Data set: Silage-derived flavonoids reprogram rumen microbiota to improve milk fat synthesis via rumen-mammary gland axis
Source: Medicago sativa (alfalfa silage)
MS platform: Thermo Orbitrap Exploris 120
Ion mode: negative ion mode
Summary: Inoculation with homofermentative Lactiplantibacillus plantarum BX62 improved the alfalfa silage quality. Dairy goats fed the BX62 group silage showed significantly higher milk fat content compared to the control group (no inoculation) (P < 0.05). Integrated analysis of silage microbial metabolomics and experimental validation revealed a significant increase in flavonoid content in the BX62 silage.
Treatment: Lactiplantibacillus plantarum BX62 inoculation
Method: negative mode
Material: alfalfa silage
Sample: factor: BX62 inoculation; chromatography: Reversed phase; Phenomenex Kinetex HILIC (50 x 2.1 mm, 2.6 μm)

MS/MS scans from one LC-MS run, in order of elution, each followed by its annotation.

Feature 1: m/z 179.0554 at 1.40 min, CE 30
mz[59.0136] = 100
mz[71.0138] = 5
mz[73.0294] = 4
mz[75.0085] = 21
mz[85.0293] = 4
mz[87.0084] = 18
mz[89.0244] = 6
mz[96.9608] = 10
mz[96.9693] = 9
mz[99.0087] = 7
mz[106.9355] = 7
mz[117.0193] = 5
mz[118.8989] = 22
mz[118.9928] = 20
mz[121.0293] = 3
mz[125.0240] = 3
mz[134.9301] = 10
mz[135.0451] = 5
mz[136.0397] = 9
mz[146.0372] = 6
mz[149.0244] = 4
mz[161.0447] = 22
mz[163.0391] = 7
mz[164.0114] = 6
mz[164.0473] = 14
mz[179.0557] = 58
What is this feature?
Composition C6H11O6-; not identified further. Estimated probability 0.99.
Fragment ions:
59.0136 = C2H3O2-
71.0138 = C3H3O2-
73.0294 = C3H5O2-
75.0085 = C2H3O3-
85.0293 = C4H5O2- loss of C2H6O4
87.0084 = C3H3O3- loss of C3H8O3
89.0244 = C3H5O3- loss of C3H6O3
99.0087 = C4H3O3- loss of C2H8O3
117.0193 = C4H5O4- loss of C2H6O2
161.0447 = C6H9O5- loss of H2O
179.0557 = precursor

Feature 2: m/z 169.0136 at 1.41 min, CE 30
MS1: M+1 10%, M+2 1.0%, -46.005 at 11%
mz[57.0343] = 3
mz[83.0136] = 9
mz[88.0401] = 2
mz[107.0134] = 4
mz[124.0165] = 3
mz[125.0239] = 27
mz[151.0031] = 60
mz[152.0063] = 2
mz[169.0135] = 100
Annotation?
Composition C7H5O5-; not identified further. Class: Benzene and substituted derivatives. Estimated probability 1.00.
Fragment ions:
83.0136 = C4H3O2- loss of C3H2O3
125.0239 = C6H5O3- loss of CO2
169.0135 = precursor

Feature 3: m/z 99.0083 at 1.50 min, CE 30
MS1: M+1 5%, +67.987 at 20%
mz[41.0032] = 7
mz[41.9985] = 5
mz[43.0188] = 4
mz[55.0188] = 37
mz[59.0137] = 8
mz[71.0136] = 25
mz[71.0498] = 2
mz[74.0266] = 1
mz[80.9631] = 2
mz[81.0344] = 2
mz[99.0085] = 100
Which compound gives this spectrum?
Composition C4H3O3-; not identified further. Possibly formed in the source. Estimated probability 1.00.
Fragment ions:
41.0032 = C2HO- loss of C2H2O2
43.0188 = C2H3O- loss of C2O2
55.0188 = C3H3O- loss of CO2
71.0136 = C3H3O2- loss of CO
99.0085 = precursor

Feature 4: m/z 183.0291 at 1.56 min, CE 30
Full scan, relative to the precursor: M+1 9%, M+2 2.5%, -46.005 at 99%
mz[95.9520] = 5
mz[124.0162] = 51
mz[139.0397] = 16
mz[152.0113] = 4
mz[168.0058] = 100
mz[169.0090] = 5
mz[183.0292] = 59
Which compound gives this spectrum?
Composition C8H7O5-; not identified further. Estimated probability 1.00.
Fragment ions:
124.0162 = C6H4O3-•
139.0397 = C7H7O3- loss of CO2
168.0058 = C7H4O5-•
183.0292 = precursor

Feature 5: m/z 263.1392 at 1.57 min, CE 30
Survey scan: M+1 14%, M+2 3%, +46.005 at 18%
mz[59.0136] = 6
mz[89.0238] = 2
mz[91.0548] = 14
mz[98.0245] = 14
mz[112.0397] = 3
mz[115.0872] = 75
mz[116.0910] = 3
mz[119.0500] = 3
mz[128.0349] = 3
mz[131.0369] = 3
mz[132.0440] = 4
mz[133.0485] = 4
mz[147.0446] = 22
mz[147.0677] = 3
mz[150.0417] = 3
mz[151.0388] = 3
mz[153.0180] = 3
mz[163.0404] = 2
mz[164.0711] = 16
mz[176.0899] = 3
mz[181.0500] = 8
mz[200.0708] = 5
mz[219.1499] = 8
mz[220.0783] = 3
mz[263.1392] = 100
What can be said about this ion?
Composition C14H19N2O3-; not identified further. Estimated probability 1.00.
Fragment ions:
59.0136 = C2H3O2-
91.0548 = C7H7-
98.0245 = C4H4NO2-
115.0872 = C5H11N2O-
132.0440 = C8H6NO-
147.0446 = C9H7O2-
151.0388 = C8H7O3-
164.0711 = C9H10NO2- loss of C5H9NO
200.0708 = C12H10NO2- loss of C2H9NO
219.1499 = C13H19N2O- loss of CO2
263.1392 = precursor

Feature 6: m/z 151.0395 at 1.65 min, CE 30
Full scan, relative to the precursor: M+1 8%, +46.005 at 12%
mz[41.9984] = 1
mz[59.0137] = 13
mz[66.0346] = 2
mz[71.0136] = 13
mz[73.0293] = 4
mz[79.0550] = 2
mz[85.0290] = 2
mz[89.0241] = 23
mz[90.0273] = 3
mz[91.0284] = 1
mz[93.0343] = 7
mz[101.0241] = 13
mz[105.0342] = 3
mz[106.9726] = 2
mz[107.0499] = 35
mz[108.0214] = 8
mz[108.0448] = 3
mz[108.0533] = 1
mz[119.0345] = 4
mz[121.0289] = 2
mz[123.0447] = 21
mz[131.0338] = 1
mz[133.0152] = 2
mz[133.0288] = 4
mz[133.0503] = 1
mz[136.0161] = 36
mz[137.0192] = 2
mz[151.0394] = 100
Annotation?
Composition C8H7O3-; not identified further. Possibly formed in the source. Estimated probability 1.00.
Fragment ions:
59.0137 = C2H3O2- loss of C6H4O
71.0136 = C3H3O2- loss of C5H4O
79.0550 = C6H7- loss of C2O3
85.0290 = C4H5O2- loss of C4H2O
93.0343 = C6H5O- loss of C2H2O2
101.0241 = C4H5O3- loss of C4H2
105.0342 = C7H5O- loss of CH2O2
107.0499 = C7H7O- loss of CO2
108.0214 = C6H4O2-•
121.0289 = C7H5O2- loss of CH2O
123.0447 = C7H7O2- loss of CO
133.0288 = C8H5O2- loss of H2O
136.0161 = C7H4O3-•
151.0394 = precursor

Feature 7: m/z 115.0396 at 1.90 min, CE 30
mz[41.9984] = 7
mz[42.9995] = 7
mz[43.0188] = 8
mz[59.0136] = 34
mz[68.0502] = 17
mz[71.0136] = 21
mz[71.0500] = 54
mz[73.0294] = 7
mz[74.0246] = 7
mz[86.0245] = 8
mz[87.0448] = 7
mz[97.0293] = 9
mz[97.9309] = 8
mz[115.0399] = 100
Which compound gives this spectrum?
Composition C5H7O3-; not identified further. Estimated probability 1.00.
Fragment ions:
43.0188 = C2H3O- loss of C3H4O2
59.0136 = C2H3O2- loss of C3H4O
71.0136 = C3H3O2- loss of C2H4O
71.0500 = C4H7O- loss of CO2
73.0294 = C3H5O2- loss of C2H2O
87.0448 = C4H7O2- loss of CO
97.0293 = C5H5O2- loss of H2O
115.0399 = precursor

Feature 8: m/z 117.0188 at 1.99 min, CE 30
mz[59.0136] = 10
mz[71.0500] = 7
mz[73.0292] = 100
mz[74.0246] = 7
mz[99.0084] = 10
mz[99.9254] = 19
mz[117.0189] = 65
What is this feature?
Composition C4H5O4-; not identified further. Estimated probability 1.00.
Fragment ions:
59.0136 = C2H3O2- loss of C2H2O2
73.0292 = C3H5O2- loss of CO2
99.0084 = C4H3O3- loss of H2O
117.0189 = precursor

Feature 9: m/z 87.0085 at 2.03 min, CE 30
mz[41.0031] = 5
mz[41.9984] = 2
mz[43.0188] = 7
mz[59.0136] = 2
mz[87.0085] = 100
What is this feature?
Composition C3H3O3-; not identified further. Estimated probability 1.00.
Fragment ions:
41.0031 = C2HO- loss of CH2O2
43.0188 = C2H3O- loss of CO2
59.0136 = C2H3O2- loss of CO
87.0085 = precursor

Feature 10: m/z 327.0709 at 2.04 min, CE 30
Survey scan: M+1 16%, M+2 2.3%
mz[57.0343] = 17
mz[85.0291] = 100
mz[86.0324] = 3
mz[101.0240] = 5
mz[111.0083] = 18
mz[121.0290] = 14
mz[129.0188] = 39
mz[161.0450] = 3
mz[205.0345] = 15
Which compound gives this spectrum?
Likely formula C14H16O9 ([M-H]-, ion C14H15O9-). Estimated probability 0.99.
Fragment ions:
57.0343 = C3H5O-
85.0291 = C4H5O2-
101.0240 = C4H5O3-
111.0083 = C5H3O3-
121.0290 = C7H5O2-
129.0188 = C5H5O4-
205.0345 = C7H9O7-

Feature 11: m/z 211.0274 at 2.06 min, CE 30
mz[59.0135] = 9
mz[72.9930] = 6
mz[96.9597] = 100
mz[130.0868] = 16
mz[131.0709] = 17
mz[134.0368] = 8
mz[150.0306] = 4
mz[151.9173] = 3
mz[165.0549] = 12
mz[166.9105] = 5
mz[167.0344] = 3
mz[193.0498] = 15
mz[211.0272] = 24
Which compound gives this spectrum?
Likely formula C6H12O6S ([M-H]-, ion C6H11O6S-). Estimated probability 0.96.
Fragment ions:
59.0135 = C2H3O2-
72.9930 = C2HO3-
96.9597 = HO4S-
131.0709 = C6H11O3- loss of SO3
211.0272 = precursor

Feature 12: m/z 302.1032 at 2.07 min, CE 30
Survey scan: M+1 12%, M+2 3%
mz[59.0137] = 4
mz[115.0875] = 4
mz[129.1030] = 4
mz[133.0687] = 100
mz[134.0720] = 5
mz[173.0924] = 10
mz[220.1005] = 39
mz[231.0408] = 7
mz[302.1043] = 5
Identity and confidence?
Not annotated.

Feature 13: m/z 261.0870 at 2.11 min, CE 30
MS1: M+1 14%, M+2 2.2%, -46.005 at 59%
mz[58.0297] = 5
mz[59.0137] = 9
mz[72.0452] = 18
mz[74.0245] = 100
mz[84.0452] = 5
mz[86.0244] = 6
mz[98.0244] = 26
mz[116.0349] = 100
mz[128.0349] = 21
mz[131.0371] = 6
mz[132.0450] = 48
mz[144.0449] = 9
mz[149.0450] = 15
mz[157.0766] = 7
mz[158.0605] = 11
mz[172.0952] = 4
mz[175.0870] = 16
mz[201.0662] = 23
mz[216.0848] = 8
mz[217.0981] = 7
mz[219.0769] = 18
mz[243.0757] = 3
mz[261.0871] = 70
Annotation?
Composition C13H13N2O4-; not identified further. Estimated probability 1.00.
Fragment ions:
58.0297 = C2H4NO-
59.0137 = C2H3O2-
72.0452 = C3H6NO-
74.0245 = C2H4NO2-
84.0452 = C4H6NO-
86.0244 = C3H4NO2-
98.0244 = C4H4NO2-
116.0349 = C4H6NO3-
128.0349 = C5H6NO3-
132.0450 = C8H6NO-
144.0449 = C9H6NO-
157.0766 = C10H9N2-
158.0605 = C10H8NO-
175.0870 = C10H11N2O- loss of C3H2O3
201.0662 = C11H9N2O2- loss of C2H4O2
217.0981 = C12H13N2O2- loss of CO2
219.0769 = C11H11N2O3- loss of C2H2O
261.0871 = precursor

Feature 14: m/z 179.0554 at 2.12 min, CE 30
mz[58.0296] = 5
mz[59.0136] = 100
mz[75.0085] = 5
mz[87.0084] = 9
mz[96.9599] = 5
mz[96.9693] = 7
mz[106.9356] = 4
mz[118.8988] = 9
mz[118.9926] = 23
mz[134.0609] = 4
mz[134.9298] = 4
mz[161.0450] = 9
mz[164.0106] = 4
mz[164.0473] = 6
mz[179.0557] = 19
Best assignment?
Composition C6H11O6-; not identified further. Estimated probability 0.99.
Fragment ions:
59.0136 = C2H3O2-
75.0085 = C2H3O3-
87.0084 = C3H3O3- loss of C3H8O3
161.0450 = C6H9O5- loss of H2O
179.0557 = precursor

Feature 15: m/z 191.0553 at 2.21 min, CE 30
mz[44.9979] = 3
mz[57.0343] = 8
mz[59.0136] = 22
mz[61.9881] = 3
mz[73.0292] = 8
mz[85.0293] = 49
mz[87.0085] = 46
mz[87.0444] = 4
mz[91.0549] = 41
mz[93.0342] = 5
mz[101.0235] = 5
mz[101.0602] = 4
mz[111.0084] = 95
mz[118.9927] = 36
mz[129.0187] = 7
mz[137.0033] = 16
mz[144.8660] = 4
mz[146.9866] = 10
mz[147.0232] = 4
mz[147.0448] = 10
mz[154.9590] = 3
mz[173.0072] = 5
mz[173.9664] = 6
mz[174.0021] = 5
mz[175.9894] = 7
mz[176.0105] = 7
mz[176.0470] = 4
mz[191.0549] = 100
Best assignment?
Composition C7H11O6-; not identified further. Estimated probability 0.99.
Fragment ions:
57.0343 = C3H5O-
59.0136 = C2H3O2-
73.0292 = C3H5O2-
85.0293 = C4H5O2-
87.0085 = C3H3O3-
87.0444 = C4H7O2-
93.0342 = C6H5O- loss of CH6O5
101.0235 = C4H5O3- loss of C3H6O3
111.0084 = C5H3O3- loss of C2H8O3
129.0187 = C5H5O4- loss of C2H6O2
191.0549 = precursor

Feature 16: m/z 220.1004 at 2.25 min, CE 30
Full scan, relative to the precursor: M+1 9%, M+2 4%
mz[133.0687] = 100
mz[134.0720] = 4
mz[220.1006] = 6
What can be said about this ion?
Likely formula C9H19NO3S ([M-H]-, ion C9H18NO3S-). Estimated probability 1.00.
Possible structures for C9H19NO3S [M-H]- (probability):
3-sulfanylhexan-1-ol-cysteine, CCCC(CCO)SCC(N)C(=O)O 0.10
CC(C)C(CCO)SCC(N)C(=O)O 0.07
none of these 0.83
Fragment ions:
133.0687 = C6H13OS- loss of C3H5NO2
220.1006 = precursor

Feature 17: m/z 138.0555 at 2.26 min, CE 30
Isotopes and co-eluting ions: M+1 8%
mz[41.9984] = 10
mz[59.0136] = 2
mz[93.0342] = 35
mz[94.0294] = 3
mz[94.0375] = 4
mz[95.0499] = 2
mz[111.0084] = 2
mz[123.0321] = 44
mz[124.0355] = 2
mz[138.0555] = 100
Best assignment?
Composition C7H8NO2-; not identified further. Estimated probability 1.00.
Fragment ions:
41.9984 = CNO- loss of C6H8O
93.0342 = C6H5O- loss of CH3NO
94.0294 = C5H4NO- loss of C2H4O
95.0499 = C6H7O- loss of HNCO
123.0321 = C6H5NO2-•
138.0555 = precursor

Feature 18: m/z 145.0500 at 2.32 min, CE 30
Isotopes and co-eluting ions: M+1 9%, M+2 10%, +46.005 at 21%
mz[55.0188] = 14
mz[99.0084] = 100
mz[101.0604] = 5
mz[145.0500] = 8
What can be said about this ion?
Composition C6H9O4-; not identified further. Estimated probability 1.00.
Fragment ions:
55.0188 = C3H3O- loss of C3H6O3
99.0084 = C4H3O3- loss of C2H6O
101.0604 = C5H9O2- loss of CO2
145.0500 = precursor

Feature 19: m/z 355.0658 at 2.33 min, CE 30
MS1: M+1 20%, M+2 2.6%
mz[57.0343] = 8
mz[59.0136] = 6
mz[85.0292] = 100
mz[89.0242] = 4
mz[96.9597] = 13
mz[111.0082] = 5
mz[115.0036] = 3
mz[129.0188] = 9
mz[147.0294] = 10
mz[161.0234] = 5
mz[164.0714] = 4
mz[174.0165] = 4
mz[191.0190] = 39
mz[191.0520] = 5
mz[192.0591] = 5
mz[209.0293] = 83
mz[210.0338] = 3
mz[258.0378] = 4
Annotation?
C15H16O10, [M-H]-: Coumaroyl + C6H9O8 or an isomer (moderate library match). O=C(C=Cc1ccc(O)cc1)OC(C(=O)O)C(O)C(O)C(O)C(=O)O.
Fragment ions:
59.0136 = C2H3O2-
85.0292 = C4H5O2-
89.0242 = C3H5O3-
111.0082 = C5H3O3-
129.0188 = C5H5O4-
147.0294 = C5H7O5-
191.0190 = C6H7O7-
209.0293 = C6H9O8-

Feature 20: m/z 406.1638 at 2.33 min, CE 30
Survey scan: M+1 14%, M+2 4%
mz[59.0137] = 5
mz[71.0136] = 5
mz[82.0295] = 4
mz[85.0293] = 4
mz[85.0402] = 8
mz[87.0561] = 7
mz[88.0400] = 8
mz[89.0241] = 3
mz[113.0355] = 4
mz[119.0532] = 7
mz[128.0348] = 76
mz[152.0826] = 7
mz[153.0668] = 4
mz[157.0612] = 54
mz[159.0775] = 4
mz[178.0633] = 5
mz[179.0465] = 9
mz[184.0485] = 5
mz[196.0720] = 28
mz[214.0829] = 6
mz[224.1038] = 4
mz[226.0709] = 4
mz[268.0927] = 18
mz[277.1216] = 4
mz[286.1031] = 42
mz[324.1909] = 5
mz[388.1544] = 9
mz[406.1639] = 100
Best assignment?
Likely formula C16H29N3O7S ([M-H]-, ion C16H28N3O7S-). Estimated probability 0.93.
Fragment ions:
59.0137 = C2H3O2-
71.0136 = C3H3O2-
82.0295 = C4H4NO-
85.0293 = C4H5O2-
85.0402 = C3H5N2O-
87.0561 = C3H7N2O-
88.0400 = C3H6NO2-
89.0241 = C3H5O3-
113.0355 = C4H5N2O2-
119.0532 = C5H11OS-
128.0348 = C5H6NO3-
152.0826 = C7H10N3O-
153.0668 = C7H9N2O2-
157.0612 = C6H9N2O3-
159.0775 = C6H11N2O3-
196.0720 = C8H10N3O3-
214.0829 = C8H12N3O4-
224.1038 = C10H14N3O3-
226.0709 = C10H12NO5-
268.0927 = C11H14N3O5-
277.1216 = C11H21N2O4S-
286.1031 = C11H16N3O6-
324.1909 = C16H26N3O4- loss of H2O3S
406.1639 = precursor

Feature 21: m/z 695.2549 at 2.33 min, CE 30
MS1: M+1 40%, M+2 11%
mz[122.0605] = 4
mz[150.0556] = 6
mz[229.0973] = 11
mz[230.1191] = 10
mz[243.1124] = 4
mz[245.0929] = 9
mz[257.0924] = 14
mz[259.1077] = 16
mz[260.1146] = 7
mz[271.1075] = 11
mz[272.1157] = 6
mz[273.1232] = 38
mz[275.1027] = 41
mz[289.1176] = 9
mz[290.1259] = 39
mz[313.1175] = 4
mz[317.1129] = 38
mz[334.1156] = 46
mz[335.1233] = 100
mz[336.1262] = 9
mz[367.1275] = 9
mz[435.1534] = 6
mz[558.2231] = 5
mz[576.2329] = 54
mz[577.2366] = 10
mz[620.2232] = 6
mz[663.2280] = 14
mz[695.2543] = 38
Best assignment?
No confident match or formula.

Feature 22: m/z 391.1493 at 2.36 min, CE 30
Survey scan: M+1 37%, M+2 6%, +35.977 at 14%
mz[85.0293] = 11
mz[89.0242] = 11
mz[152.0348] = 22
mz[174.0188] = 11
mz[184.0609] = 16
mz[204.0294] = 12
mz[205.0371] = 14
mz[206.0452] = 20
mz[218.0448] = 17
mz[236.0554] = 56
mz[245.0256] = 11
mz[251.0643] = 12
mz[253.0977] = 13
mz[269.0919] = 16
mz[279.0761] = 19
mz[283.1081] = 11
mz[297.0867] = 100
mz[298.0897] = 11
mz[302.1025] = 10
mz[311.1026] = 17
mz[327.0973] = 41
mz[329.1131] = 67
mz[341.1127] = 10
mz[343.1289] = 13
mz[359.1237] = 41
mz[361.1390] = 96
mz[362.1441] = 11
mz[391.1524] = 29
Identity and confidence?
Likely formula C19H24N2O7 ([M-H]-, ion C19H23N2O7-). Estimated probability 0.99.
Fragment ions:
85.0293 = C4H5O2-
89.0242 = C3H5O3-
152.0348 = C7H6NO3-
184.0609 = C8H10NO4-
204.0294 = C10H6NO4-
205.0371 = C10H7NO4-•
206.0452 = C10H8NO4-
218.0448 = C11H8NO4-
236.0554 = C11H10NO5-
253.0977 = C15H13N2O2-
269.0919 = C15H13N2O3-
279.0761 = C16H11N2O3-
283.1081 = C16H15N2O3-
297.0867 = C16H13N2O4- loss of C3H10O3
302.1025 = C16H16NO5- loss of C3H7NO2
311.1026 = C17H15N2O4- loss of C2H8O3
327.0973 = C17H15N2O5- loss of C2H8O2
329.1131 = C17H17N2O5- loss of C2H6O2
341.1127 = C18H17N2O5- loss of CH6O2
343.1289 = C18H19N2O5- loss of CH4O2
359.1237 = C18H19N2O6- loss of CH4O
361.1390 = C18H21N2O6- loss of CH2O
391.1524 = precursor
